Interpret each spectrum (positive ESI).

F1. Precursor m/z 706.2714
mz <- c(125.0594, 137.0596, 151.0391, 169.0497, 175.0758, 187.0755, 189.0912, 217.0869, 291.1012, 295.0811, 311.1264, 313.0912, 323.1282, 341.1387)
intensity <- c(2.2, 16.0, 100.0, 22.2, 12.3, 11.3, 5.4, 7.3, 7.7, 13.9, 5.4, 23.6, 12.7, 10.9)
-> Likely formula C34H40O15 ([M+NH4]+, ion C34H44NO15+). Likely class: Lignan glycosides. (p = 0.99). Eluted at 2.7 min.
Peak formulas, by exact mass: 341.1387 C20H21O5+; 323.1282 C20H19O4+; 313.0912 C14H17O8+; 311.1264 C19H19O4+; 295.0811 C14H15O7+; 291.1012 C19H15O3+; 217.0869 C13H13O3+; 189.0912 C12H13O2+; 187.0755 C12H11O2+; 175.0758 C11H11O2+; 169.0497 C8H9O4+; 151.0391 C8H7O3+; 137.0596 C8H9O2+
Ranked candidates for C34H40O15 [M+NH4]+: COc1cc(C(=O)OCC2OC(Oc3ccc(C4OCC(C(O)c5ccc(O)c(OC)c5)C4CO)cc3OC)C(O)C(O)C2O)ccc1O (in silico), p=0.09; COc1cc(C(=O)OCC2OC(Oc3ccc(C(O)C4COC(c5ccc(O)c(OC)c5)C4CO)cc3OC)C(O)C(O)C2O)ccc1O (in silico), p=0.07; something else, p=0.84

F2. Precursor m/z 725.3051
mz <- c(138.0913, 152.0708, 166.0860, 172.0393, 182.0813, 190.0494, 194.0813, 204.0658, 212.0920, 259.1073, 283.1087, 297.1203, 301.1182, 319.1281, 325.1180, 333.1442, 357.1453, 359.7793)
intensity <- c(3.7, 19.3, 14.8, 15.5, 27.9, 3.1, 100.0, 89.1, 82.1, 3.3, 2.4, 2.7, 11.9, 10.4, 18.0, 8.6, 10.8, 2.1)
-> Unassigned. Eluted at 2.6 min.

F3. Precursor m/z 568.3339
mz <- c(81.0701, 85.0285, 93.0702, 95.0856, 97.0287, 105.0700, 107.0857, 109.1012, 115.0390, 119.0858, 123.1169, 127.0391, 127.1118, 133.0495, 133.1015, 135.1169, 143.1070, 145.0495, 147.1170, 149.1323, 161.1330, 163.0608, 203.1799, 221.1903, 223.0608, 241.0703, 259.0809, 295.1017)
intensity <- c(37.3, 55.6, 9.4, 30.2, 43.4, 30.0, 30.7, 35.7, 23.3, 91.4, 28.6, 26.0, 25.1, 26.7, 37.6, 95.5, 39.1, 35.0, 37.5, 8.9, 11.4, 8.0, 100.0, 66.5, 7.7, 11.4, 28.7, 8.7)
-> Likely formula C26H46O12 ([M+NH4]+, ion C26H50NO12+). (p = 0.98). Eluted at 2.7 min.
Peak formulas, by exact mass: 295.1017 C11H19O9+; 259.0809 C11H15O7+; 241.0703 C11H13O6+; 223.0608 C11H11O5+; 221.1903 C15H25O+; 203.1799 C15H23+; 163.0608 C6H11O5+; 161.1330 C12H17+; 149.1323 C11H17+; 147.1170 C11H15+; 145.0495 C6H9O4+; 143.1070 C8H15O2+; 135.1169 C10H15+; 133.1015 C10H13+; 133.0495 C5H9O4+; 127.1118 C8H15O+; 127.0391 C6H7O3+; 123.1169 C9H15+; 119.0858 C9H11+; 115.0390 C5H7O3+; 109.1012 C8H13+; 107.0857 C8H11+; 105.0700 C8H9+; 97.0287 C5H5O2+; 95.0856 C7H11+; 93.0702 C7H9+; 85.0285 C4H5O2+; 81.0701 C6H9+

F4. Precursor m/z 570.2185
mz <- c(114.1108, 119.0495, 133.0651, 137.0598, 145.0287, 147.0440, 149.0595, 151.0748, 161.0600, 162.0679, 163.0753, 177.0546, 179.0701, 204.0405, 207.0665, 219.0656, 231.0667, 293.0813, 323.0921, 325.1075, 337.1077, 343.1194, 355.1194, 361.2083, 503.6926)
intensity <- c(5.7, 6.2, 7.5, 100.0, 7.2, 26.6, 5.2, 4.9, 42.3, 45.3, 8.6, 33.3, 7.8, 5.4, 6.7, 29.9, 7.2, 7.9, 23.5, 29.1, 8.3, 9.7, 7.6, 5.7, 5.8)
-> Likely formula C26H32O13 ([M+NH4]+, ion C26H36NO13+). (p = 0.94). Eluted at 2.3 min.
Peak formulas, by exact mass: 343.1194 C19H19O6+; 293.0813 C18H13O4+; 219.0656 C12H11O4+; 207.0665 C11H11O4+; 179.0701 C10H11O3+; 177.0546 C10H9O3+; 163.0753 C10H11O2+; 162.0679 C10H10O2+•; 161.0600 C10H9O2+; 151.0748 C9H11O2+; 149.0595 C9H9O2+; 147.0440 C9H7O2+; 145.0287 C9H5O2+; 137.0598 C8H9O2+; 133.0651 C9H9O+; 119.0495 C8H7O+
Ranked candidates for C26H32O13 [M+NH4]+: COc1cc(C=CC(=O)O)ccc1OC(CO)C(O)c1ccc(OC2OC(CO)C(O)C(O)C2O)c(OC)c1, p=0.08; COc1cc(C(OC2OC(CO)C(O)C(O)C2O)C(CO)Oc2ccc(C=CC(=O)O)cc2OC)ccc1O (in silico), p=0.05; something else, p=0.87

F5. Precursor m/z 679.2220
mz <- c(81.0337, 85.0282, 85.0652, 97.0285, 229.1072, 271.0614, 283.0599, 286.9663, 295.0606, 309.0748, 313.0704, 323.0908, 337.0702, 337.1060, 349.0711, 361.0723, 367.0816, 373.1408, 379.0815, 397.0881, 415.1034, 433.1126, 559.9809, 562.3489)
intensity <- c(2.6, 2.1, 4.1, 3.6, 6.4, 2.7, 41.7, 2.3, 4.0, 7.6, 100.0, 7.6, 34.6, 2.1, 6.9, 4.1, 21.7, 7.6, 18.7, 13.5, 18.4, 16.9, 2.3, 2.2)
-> Likely formula C32H38O16 ([M+H]+, ion C32H39O16+). (p = 0.99). Eluted at 2.9 min.
Peak formulas, by exact mass: 433.1126 C21H21O10+; 415.1034 C21H19O9+; 379.0815 C21H15O7+; 367.0816 C20H15O7+; 361.0723 C21H13O6+; 349.0711 C20H13O6+; 337.0702 C19H13O6+; 323.0908 C19H15O5+; 313.0704 C17H13O6+; 309.0748 C18H13O5+; 283.0599 C16H11O5+; 229.1072 C11H17O5+; 85.0652 C5H9O+

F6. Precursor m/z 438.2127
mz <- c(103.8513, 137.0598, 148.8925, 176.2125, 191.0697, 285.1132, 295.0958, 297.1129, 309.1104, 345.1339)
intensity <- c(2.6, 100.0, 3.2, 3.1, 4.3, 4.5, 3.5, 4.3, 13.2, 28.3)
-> Likely formula C22H28O8 ([M+NH4]+, ion C22H32NO8+). (p = 0.95). Eluted at 2.1 min.
Peak formulas, by exact mass: 345.1339 C19H21O6+ (loss of C3H11NO2); 191.0697 C11H11O3+; 137.0598 C8H9O2+

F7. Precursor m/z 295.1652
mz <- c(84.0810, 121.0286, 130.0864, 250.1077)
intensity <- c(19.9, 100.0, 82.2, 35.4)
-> Level 4: C15H22N2O4 | [M+H]+. Eluted at 2.6 min.
Peak formulas, by exact mass: 250.1077 C13H16NO4+ (loss of C2H7N); 130.0864 C6H12NO2+; 121.0286 C7H5O2+; 84.0810 C5H10N+

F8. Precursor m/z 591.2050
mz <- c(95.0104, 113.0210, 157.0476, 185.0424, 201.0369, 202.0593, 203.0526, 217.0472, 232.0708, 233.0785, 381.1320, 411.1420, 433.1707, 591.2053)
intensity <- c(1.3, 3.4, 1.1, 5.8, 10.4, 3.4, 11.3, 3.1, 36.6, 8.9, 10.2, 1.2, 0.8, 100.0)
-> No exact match. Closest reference: a known compound, COc1ccc(C(OC2OC(CO)C(O)C(O)C2O)C(CO)Oc2ccc(C=CCO)cc2OC)cc1O ([M+Na]+ 561.1942), shifted by +30.0106 (+CH2O). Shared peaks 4, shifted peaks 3. Likely C27H36O13, observed as [M+Na]+. Treat the relationship as a lead only. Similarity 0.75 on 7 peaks. Eluted at 2.5 min.
Peak formulas, by exact mass: 591.2053 C27H36NaO13+ (precursor); 411.1420 C21H24NaO7+; 381.1320 C20H22NaO6+; 232.0708 C11H13NaO4+•; 203.0526 C6H12NaO6+; 201.0369 C6H10NaO6+; 185.0424 C6H10NaO5+; 113.0210 C3H6NaO3+

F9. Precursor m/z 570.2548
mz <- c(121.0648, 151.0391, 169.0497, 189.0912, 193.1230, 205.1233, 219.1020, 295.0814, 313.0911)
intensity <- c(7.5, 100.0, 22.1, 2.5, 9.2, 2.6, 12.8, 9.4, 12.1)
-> Likely formula C27H36O12 ([M+NH4]+, ion C27H40NO12+). Likely class: Tannins. (p = 0.96). Eluted at 2.6 min.
Peak formulas, by exact mass: 313.0911 C14H17O8+; 295.0814 C14H15O7+; 219.1020 C13H15O3+; 193.1230 C12H17O2+; 169.0497 C8H9O4+; 151.0391 C8H7O3+; 121.0648 C8H9O+
Ranked candidates for C27H36O12 [M+NH4]+: COc1cc(C(=O)OCC2OC(OC(C)C=CC3(O)C4(C)COC3(C)CC(=O)C4)C(O)C(O)C2O)ccc1O (in silico), p=0.20; something else, p=0.80

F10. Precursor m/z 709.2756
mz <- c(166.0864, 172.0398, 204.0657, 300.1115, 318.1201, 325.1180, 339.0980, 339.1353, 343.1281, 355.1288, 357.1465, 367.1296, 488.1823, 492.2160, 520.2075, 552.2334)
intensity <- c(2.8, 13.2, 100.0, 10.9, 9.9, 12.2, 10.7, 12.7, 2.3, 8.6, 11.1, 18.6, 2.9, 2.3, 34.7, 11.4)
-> Unassigned. Eluted at 3.0 min.

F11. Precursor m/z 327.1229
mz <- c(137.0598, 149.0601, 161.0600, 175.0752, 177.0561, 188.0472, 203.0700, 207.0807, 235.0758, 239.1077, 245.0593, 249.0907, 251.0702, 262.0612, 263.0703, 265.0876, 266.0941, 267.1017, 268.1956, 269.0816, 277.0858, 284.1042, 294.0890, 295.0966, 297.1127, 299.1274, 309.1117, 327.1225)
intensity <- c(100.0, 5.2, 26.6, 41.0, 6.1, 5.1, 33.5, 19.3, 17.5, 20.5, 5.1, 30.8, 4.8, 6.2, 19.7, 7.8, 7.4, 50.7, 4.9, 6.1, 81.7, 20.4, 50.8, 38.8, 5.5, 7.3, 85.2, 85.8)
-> Composition C19H19O5+; not identified further. (p = 1.00). Eluted at 2.1 min.
Peak formulas, by exact mass: 327.1225 C19H19O5+ (precursor); 309.1117 C19H17O4+ (loss of H2O); 299.1274 C18H19O4+ (loss of CO); 297.1127 C18H17O4+ (loss of CH2O); 295.0966 C18H15O4+ (loss of CH4O); 294.0890 C18H14O4+•; 284.1042 C17H16O4+•; 277.0858 C18H13O3+ (loss of CH6O2); 269.0816 C16H13O4+ (loss of C3H6O); 267.1017 C17H15O3+ (loss of C2H4O2); 265.0876 C17H13O3+ (loss of C2H6O2); 263.0703 C17H11O3+ (loss of C2H8O2); 251.0702 C16H11O3+ (loss of C3H8O2); 249.0907 C17H13O2+ (loss of C2H6O3); 245.0593 C17H9O2+ (loss of C2H10O3); 239.1077 C16H15O2+ (loss of C3H4O3); 235.0758 C16H11O2+ (loss of C3H8O3); 207.0807 C15H11O+; 203.0700 C12H11O3+; 175.0752 C11H11O2+; 161.0600 C10H9O2+; 149.0601 C9H9O2+; 137.0598 C8H9O2+

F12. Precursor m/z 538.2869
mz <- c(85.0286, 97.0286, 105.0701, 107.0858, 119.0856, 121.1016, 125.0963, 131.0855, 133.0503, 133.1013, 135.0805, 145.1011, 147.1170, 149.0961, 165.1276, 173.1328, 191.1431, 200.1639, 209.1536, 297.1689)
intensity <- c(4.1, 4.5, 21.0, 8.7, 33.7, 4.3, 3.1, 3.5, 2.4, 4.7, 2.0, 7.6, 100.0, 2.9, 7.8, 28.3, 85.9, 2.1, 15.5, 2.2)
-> Likely formula C24H40O12 ([M+NH4]+, ion C24H44NO12+). (p = 0.99). Eluted at 1.9 min.
Peak formulas, by exact mass: 209.1536 C13H21O2+; 191.1431 C13H19O+; 173.1328 C13H17+; 165.1276 C11H17O+; 147.1170 C11H15+; 145.1011 C11H13+; 133.1013 C10H13+; 121.1016 C9H13+; 119.0856 C9H11+; 107.0858 C8H11+; 105.0701 C8H9+; 97.0286 C5H5O2+; 85.0286 C4H5O2+

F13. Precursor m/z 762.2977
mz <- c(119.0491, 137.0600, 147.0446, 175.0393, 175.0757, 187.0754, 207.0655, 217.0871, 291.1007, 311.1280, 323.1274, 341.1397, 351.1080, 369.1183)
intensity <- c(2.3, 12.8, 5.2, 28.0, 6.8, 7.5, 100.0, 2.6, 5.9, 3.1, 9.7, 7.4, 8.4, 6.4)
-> Likely formula C37H44O16 ([M+NH4]+, ion C37H48NO16+). Likely class: Lignan glycosides. (p = 0.98). Eluted at 2.9 min.
Peak formulas, by exact mass: 369.1183 C17H21O9+; 351.1080 C17H19O8+; 341.1397 C20H21O5+; 323.1274 C20H19O4+; 291.1007 C19H15O3+; 207.0655 C11H11O4+; 187.0754 C12H11O2+; 175.0757 C11H11O2+; 175.0393 C10H7O3+; 147.0446 C9H7O2+; 137.0600 C8H9O2+
Ranked candidates for C37H44O16 [M+NH4]+: COc1cc(C(O)C2COC(c3ccc(O)c(OC)c3)C2COC2OC(COC(=O)C=Cc3cc(OC)c(O)c(OC)c3)C(O)C(O)C2O)ccc1O (in silico), p=0.09; COc1cc(C2OCC(O)(Cc3ccc(OC4OC(COC(=O)C=Cc5cc(OC)c(O)c(OC)c5)C(O)C(O)C4O)c(OC)c3)C2CO)ccc1O (in silico), p=0.04; COc1cc(C2OCC(C(O)c3ccc(OC4OC(COC(=O)C=Cc5cc(OC)c(O)c(OC)c5)C(O)C(O)C4O)c(OC)c3)C2CO)ccc1O (in silico), p=0.03; something else, p=0.84

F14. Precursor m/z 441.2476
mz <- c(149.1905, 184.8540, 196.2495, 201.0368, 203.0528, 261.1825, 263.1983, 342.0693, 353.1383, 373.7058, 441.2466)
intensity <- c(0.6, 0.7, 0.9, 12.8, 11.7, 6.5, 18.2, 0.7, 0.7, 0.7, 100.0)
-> Likely formula C21H38O8 ([M+Na]+, ion C21H38NaO8+). (p = 0.99). Eluted at 2.8 min.
Peak formulas, by exact mass: 441.2466 C21H38NaO8+ (precursor); 263.1983 C15H28NaO2+; 261.1825 C15H26NaO2+; 203.0528 C6H12NaO6+; 201.0368 C6H10NaO6+

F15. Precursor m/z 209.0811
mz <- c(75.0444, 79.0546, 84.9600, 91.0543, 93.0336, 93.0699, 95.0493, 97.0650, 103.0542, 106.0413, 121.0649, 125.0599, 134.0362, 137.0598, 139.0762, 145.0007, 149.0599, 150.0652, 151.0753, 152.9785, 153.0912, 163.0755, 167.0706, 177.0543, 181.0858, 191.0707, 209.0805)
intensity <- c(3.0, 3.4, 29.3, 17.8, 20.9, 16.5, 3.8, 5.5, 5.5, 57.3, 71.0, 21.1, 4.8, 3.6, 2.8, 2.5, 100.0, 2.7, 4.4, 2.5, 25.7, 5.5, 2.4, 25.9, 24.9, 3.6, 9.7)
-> Composition C11H13O4+; not identified further. (p = 1.00). Eluted at 2.4 min.
Peak formulas, by exact mass: 209.0805 C11H13O4+ (precursor); 181.0858 C10H13O3+ (loss of CO); 177.0543 C10H9O3+ (loss of CH4O); 163.0755 C10H11O2+ (loss of CH2O2); 153.0912 C9H13O2+ (loss of C2O2); 151.0753 C9H11O2+ (loss of C2H2O2); 149.0599 C9H9O2+ (loss of C2H4O2); 125.0599 C7H9O2+ (loss of C4H4O2); 121.0649 C8H9O+ (loss of C3H4O3); 106.0413 C7H6O+•; 103.0542 C8H7+; 97.0650 C6H9O+; 93.0699 C7H9+; 93.0336 C6H5O+; 91.0543 C7H7+

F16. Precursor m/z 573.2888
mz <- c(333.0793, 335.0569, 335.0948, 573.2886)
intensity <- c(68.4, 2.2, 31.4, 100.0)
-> Composition C26H46NaO12+; not identified further. (p = 0.91). Eluted at 2.7 min.
Peak formulas, by exact mass: 573.2886 C26H46NaO12+ (precursor); 335.0948 C11H20NaO10+; 333.0793 C11H18NaO10+

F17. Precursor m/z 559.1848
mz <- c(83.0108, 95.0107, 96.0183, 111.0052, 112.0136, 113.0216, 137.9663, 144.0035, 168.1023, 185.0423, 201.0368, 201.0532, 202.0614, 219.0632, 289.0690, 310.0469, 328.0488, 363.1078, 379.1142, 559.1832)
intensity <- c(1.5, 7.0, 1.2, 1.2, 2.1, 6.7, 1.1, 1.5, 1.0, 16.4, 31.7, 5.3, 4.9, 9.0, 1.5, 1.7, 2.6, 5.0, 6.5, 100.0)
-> Unassigned. Eluted at 2.6 min.

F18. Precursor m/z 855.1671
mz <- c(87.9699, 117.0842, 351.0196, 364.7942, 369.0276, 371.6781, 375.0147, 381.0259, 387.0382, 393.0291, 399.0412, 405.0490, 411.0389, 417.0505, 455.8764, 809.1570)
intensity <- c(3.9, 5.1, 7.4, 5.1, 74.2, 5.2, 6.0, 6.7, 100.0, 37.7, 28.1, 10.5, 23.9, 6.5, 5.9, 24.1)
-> Unknown. Eluted at 2.7 min.

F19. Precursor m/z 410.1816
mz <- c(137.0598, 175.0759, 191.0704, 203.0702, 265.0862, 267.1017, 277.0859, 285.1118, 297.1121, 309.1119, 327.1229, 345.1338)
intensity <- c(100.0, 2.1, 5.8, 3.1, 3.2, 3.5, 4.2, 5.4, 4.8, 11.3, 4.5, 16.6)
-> Likely formula C20H24O8 ([M+NH4]+, ion C20H28NO8+). (p = 0.95). Eluted at 2.1 min.
Peak formulas, by exact mass: 345.1338 C19H21O6+ (loss of CH7NO2); 327.1229 C19H19O5+ (loss of CH9NO3); 309.1119 C19H17O4+; 297.1121 C18H17O4+; 285.1118 C17H17O4+; 277.0859 C18H13O3+; 191.0704 C11H11O3+; 137.0598 C8H9O2+
Ranked candidates for C20H24O8 [M+NH4]+: Massoniresinol, COc1cc(CC2(O)COC(c3ccc(O)c(OC)c3)C2(O)CO)ccc1O, p=0.09; COc1cc(C2Oc3c(OC)cc(C(O)C(O)CO)cc3C2CO)ccc1O, p=0.06; something else, p=0.85

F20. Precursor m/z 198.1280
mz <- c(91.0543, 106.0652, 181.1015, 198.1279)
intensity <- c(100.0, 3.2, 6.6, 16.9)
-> Composition C14H16N+; not identified further. Likely class: Benzene and substituted derivatives. (p = 1.00). Eluted at 2.3 min.
Peak formulas, by exact mass: 198.1279 C14H16N+ (precursor); 181.1015 C14H13+ (loss of NH3); 91.0543 C7H7+

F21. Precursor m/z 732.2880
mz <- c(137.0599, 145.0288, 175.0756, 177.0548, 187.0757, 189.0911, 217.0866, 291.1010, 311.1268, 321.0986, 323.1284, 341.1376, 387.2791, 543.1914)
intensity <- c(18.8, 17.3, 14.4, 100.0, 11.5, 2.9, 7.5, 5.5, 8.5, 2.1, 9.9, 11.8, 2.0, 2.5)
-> Likely formula C36H42O15 ([M+NH4]+, ion C36H46NO15+). Likely class: Lignan glycosides. (p = 0.99). Eluted at 3.0 min.
Peak formulas, by exact mass: 341.1376 C20H21O5+; 323.1284 C20H19O4+; 311.1268 C19H19O4+; 291.1010 C19H15O3+; 217.0866 C13H13O3+; 187.0757 C12H11O2+; 177.0548 C10H9O3+; 175.0756 C11H11O2+; 145.0288 C9H5O2+; 137.0599 C8H9O2+

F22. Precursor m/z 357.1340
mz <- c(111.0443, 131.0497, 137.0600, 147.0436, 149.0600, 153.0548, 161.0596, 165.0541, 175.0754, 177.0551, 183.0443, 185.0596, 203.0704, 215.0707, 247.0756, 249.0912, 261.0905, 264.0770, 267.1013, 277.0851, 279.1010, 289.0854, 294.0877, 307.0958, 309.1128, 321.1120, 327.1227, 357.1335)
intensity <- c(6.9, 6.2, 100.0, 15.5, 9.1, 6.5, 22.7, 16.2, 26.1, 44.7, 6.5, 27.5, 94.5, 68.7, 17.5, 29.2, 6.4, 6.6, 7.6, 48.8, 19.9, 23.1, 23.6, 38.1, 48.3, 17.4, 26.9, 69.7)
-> Composition C20H21O6+; not identified further. (p = 1.00). Eluted at 2.4 min.
Peak formulas, by exact mass: 357.1335 C20H21O6+ (precursor); 327.1227 C19H19O5+ (loss of CH2O); 321.1120 C20H17O4+ (loss of 2 H2O); 309.1128 C19H17O4+ (loss of CH4O2); 307.0958 C19H15O4+ (loss of CH6O2); 294.0877 C18H14O4+•; 289.0854 C19H13O3+ (loss of CH8O3); 279.1010 C18H15O3+ (loss of C2H6O3); 277.0851 C18H13O3+ (loss of C2H8O3); 267.1013 C17H15O3+ (loss of C3H6O3); 261.0905 C18H13O2+ (loss of C2H8O4); 249.0912 C17H13O2+; 247.0756 C17H11O2+; 215.0707 C13H11O3+; 203.0704 C12H11O3+; 185.0596 C12H9O2+; 183.0443 C12H7O2+; 177.0551 C10H9O3+; 175.0754 C11H11O2+; 165.0541 C9H9O3+; 161.0596 C10H9O2+; 153.0548 C8H9O3+; 149.0600 C9H9O2+; 147.0436 C9H7O2+; 137.0600 C8H9O2+; 131.0497 C9H7O+; 111.0443 C6H7O2+

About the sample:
Source: Cucumis melo
Mass spectrometer: Q Exactive
Sample: material: stem 2; treatment: uninoculated control
Dataset: bacterized plants
Accession: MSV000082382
